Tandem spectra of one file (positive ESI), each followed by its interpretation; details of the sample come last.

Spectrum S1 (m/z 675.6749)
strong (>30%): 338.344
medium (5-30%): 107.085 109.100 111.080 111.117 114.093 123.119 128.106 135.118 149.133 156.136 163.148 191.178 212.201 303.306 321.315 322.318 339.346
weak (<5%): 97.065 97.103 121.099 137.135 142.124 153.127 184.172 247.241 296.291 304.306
The ion is C44H87N2O2+. Likely class: Fatty Acyls. Elutes at 8.3 min.
Fragment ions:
97.065 = C6H9O+
97.103 = C7H13+
107.085 = C8H11+
109.100 = C8H13+
111.080 = C7H11O+
111.117 = C8H15+
114.093 = C6H12NO+
123.119 = C9H15+
128.106 = C7H14NO+
135.118 = C10H15+
142.124 = C8H16NO+
149.133 = C11H17+
163.148 = C12H19+
191.178 = C9H23N2O2+
212.201 = C13H26NO+
303.306 = C22H39+
321.315 = C22H41O+
338.344 = C22H44NO+

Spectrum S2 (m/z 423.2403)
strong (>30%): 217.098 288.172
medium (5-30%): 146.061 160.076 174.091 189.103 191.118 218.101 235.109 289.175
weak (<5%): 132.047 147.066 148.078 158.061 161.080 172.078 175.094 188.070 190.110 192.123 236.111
Level 2: C24H30N4O3 | [M+H]+ | Cc1cccc(NC(=O)C(NC(=O)N2CC3CC(C2)c2cccc(=O)n2C3)C(C)C)c1 Alternative with the same formula: Cc1ccc(NC(=O)C(NC(=O)N2CC3CC(C2)c2cccc(=O)n2C3)C(C)C)cc1. Class: Lupin alkaloids. Elutes at 4.3 min.
Fragment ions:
146.061 = C9H8NO+
148.078 = C9H10NO+
158.061 = C10H8NO+
160.076 = C10H10NO+
172.078 = C11H10NO+
174.091 = C11H12NO+
188.070 = C11H10NO2+
189.103 = C11H13N2O+
191.118 = C11H15N2O+
217.098 = C12H13N2O2+
235.109 = C12H15N2O3+
288.172 = C16H22N3O2+

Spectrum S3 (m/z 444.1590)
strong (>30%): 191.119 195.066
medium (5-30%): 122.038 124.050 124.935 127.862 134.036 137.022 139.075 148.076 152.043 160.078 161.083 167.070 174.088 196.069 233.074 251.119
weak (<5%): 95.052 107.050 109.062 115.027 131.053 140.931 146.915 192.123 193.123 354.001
Likely formula C22H25N3O5S ([M+H]+, ion C22H26N3O5S+). Elutes at 3.9 min.
Chance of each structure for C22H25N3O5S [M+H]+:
COc1cc(C(=O)NC(=S)N2CC3CC(C2)c2cccc(=O)n2C3)cc(OC)c1OC (0.24)
none of these (0.76)
Fragment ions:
107.050 = C7H7O+
109.062 = C2H9N2O3+
124.050 = C5H6N3O+
131.053 = C6H11OS+
134.036 = C6H4N3O+
139.075 = C8H11O2+
148.076 = C9H10NO+
174.088 = C6H12N3O3+
191.119 = C11H15N2O+
195.066 = C10H11O4+
251.119 = C16H15N2O+

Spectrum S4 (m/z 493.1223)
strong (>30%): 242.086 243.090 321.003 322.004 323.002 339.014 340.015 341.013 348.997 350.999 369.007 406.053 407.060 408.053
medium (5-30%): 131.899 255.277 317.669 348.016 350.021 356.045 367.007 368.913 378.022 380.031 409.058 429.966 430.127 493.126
C25H25BrN4O2, [M+H]+: N1(CCCNC(=O)c2cc3c([nH]c4ccccc43)c(-c3cccc(Br)c3)n2)CCOCC1 or an isomer (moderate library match). Belongs to Alkaloids and derivatives > Harmala alkaloids. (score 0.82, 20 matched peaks). Elutes at 4.5 min.
Fragment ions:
321.003 = C17H10BrN2+
339.014 = C17H12BrN2O+
348.016 = C18H11BrN3+
348.997 = C18H10BrN2O+
350.999 = C19H12BrO2+
367.007 = C18H12BrN2O2+
378.022 = C19H13BrN3O+
406.053 = C21H17BrN3O+
493.126 = C25H26BrN4O2+ (precursor)

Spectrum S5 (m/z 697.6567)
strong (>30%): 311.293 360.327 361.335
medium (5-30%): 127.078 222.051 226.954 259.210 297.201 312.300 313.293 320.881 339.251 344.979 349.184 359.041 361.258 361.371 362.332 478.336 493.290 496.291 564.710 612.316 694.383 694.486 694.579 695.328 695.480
The ion is C44H86N2NaO2+. Another ion of the same compound would help confirm this. Elutes at 8.3 min.
Fragment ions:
311.293 = C20H39O2+
313.293 = C23H37+

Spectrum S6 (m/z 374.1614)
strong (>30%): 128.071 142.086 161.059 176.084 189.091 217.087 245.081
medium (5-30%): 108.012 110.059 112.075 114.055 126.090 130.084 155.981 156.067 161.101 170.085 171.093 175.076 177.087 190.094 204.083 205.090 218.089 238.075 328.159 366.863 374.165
Level 3: C20H23NO6 | [M+H]+ | Cc1cc(OCC(=O)N2CCC(C(=O)O)CC2)c2c(C)c(C)c(=O)oc2c1 or isomer. Class: Phenylpropanoids and polyketides / Coumarins and derivatives. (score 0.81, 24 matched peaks). Elutes at 4.4 min.
Fragment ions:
110.059 = C6H8NO+
112.075 = C6H10NO+
114.055 = C5H8NO2+
126.090 = C7H12NO+
128.071 = C6H10NO2+
142.086 = C7H12NO2+
161.059 = C10H9O2+
175.076 = C11H11O2+
189.091 = C12H13O2+
204.083 = C15H10N+
217.087 = C13H13O3+
245.081 = C14H13O4+
374.165 = C20H24NO6+ (precursor)

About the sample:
MS platform: maXis
Study design: Spectral library of NIH Natural Product Library compounds, each acquired as a single pure compound at 10 µM in methanol by LC-MS/MS. There is no biological comparison; the runs serve as reference spectra.
Run type: standard
Method: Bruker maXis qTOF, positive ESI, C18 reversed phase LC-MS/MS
Material: natural product library compound MLS001141300
Dataset: NIH Natural Products Library
Accession: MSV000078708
